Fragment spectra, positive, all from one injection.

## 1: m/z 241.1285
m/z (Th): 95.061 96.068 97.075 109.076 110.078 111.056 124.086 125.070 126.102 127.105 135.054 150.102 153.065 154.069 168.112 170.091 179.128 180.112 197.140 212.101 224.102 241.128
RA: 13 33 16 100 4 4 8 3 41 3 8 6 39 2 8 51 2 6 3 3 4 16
annotation: [C5H7N2+ (*Cc1cncn1C)] - [C5H9N2+ (*Cc1cncn1C)] [C6H9N2+] - [C5H7N2O+] [C6H10N3+] [C6H9N2O+] [C6H12N3+] - [C7H7N2O+] [C8H12N3+ (loss of C2H5NO3)] [C7H9N2O2+ (*C(Cc1cncn1C)C(=O)O)] - [C8H14N3O+ (loss of C2H3NO2)] [C7H12N3O2+ (loss of C3H5NO)] [C9H15N4+ (loss of CH2O3)] - [C9H17N4O+ (loss of CO2)] - [C10H14N3O3+ (loss of NH3)] [precursor]
ID: [M+H]+, C10H16N4O3, Cn1cncc1CC(N=C(O)CCN)C(=O)O, Anserine [level 2]. Belongs to Peptidomimetics. Observed at 0.2 min.

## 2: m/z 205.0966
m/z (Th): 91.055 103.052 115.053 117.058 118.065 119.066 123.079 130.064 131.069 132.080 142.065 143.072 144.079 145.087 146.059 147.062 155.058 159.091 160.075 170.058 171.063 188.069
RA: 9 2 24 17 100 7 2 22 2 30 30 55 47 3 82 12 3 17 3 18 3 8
annotation: - - [C9H7+ (loss of C2H6N2O2)] [C8H7N+•] [C8H8N+ (*c1c[nH]c2ccccc12)] - - [C9H8N+ indolylmethyl (quinolinium)] - [C9H10N+ (*Cc1c[nH]c2ccccc12)] [C10H8N+ (loss of CH5NO2)] [C10H9N+•] - - [C9H8NO+ (loss of C2H5NO)] - - [C10H11N2+ tryptophan immonium] - - - [C11H10NO2+ (loss of NH3)]
ID: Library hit: Tryptophan; C11H12N2O2; [M+H]+; NC(Cc1c[nH]c2ccccc12)C(=O)O. Belongs to Organoheterocyclic compounds / Indoles and derivatives. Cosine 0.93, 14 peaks. Observed at 1.0 min.

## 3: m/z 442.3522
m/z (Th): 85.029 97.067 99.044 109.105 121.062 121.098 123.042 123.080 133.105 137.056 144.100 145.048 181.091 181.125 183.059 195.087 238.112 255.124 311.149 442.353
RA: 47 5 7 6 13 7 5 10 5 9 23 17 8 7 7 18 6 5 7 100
annotation: [C4H5O2+] - [C5H7O2+] - - - - [C8H11O+] - - [C7H14NO2+] [C6H9O4+] - - - - - - - [precursor]
ID: Level 3: CAR 18:1;O | C25H47NO5 | [M+H]+. Observed at 6.2 min.

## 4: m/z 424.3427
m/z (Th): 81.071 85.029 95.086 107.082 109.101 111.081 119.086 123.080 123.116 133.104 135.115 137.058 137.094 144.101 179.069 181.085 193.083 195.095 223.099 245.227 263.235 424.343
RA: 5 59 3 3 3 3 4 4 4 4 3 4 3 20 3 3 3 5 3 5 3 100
annotation: - [C4H5O2+] - - [C8H13+] [C7H11O+] - [C8H11O+] [C9H15+] - - - - [C7H14NO2+] [C10H11O3+] [C10H13O3+] - - - - - [precursor]
ID: [M+H]+ of CAR 18:2, C25H45NO4 (rule-based lipid annotation). Observed at 6.5 min.

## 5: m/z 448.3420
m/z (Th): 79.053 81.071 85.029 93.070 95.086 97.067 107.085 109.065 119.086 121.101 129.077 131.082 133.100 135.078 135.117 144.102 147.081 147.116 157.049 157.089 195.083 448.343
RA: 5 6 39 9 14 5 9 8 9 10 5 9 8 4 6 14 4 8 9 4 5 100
annotation: [C6H7+] - [C4H5O2+] [C7H9+] [C7H11+] - [C8H11+] [C7H9O+] [C9H11+] [C9H13+] - - [C10H13+] - [C10H15+] [C7H14NO2+] - [C11H15+] [C7H9O4+] [C11H11N+•] - [precursor]
ID: The ion is C27H46NO4+. Likely class: Fatty Acyls. (p = 0.99). Observed at 6.5 min.

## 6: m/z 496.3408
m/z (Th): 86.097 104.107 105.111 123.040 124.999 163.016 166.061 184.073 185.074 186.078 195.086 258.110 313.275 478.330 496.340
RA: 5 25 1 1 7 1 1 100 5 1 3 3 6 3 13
annotation: - [C5H14NO+] - - [C2H6O4P+] - - [C5H15NO4P+] - - - - - - [precursor]
ID: Fragments are those of a lysophosphatidylcholine. Mass fits LPC 16:0, C24H50NO7P, as [M+H]+. Observed at 6.5 min.

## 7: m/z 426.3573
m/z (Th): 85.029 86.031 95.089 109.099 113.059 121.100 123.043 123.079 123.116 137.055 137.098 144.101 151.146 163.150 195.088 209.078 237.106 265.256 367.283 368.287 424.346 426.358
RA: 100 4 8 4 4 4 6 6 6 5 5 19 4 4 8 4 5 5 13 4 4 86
annotation: - - - - - [C9H13+] - [C8H11O+] [C9H15+] - - [C7H14NO2+] - - - - - - [C22H39O4+ (loss of C3H9N)] - - [precursor]
ID: Level 3: CAR 18:1 | C25H47NO4 | [M+H]+. The chain is known only by its carbons and double bonds. Observed at 6.8 min.

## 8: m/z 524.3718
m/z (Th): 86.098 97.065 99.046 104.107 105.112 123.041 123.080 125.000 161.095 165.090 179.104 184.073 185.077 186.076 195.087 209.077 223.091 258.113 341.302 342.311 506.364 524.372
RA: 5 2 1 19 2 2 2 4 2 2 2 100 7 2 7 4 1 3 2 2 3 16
annotation: - - - [C5H14NO+] - - - [C2H6O4P+] - - - [C5H15NO4P+] - - - - - - - - - [precursor]
ID: Level 3: LPC 18:0 | C26H54NO7P | [M+H]+. Observed at 7.2 min.

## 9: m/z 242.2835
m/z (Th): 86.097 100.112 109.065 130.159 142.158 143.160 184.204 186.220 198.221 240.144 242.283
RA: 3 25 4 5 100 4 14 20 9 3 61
annotation: - [C6H14N+] - [C8H20N+] [C9H20N+] - - - [C13H28N+ (loss of C3H8)] - [precursor]
ID: [M]+ of C16H36N: Tetrabutylammonium, CCCC[N+](CCCC)(CCCC)CCCC. Likely class: Organonitrogen compounds. (p = 0.96). Observed at 12.2 min.
Chance of each structure for C16H36N [M]+: Tetrabutylammonium, CCCC[N+](CCCC)(CCCC)CCCC: 96%; something else: 4%

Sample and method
Source: Rattus sp.
Mass spectrometer: maXis
Preparation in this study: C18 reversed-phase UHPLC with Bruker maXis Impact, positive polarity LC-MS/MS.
Material: pelvic floor muscle
Extract: dilution 1X
Data set: Rat Pelvic Floor Muscles Test Dataset Upload 2
MassIVE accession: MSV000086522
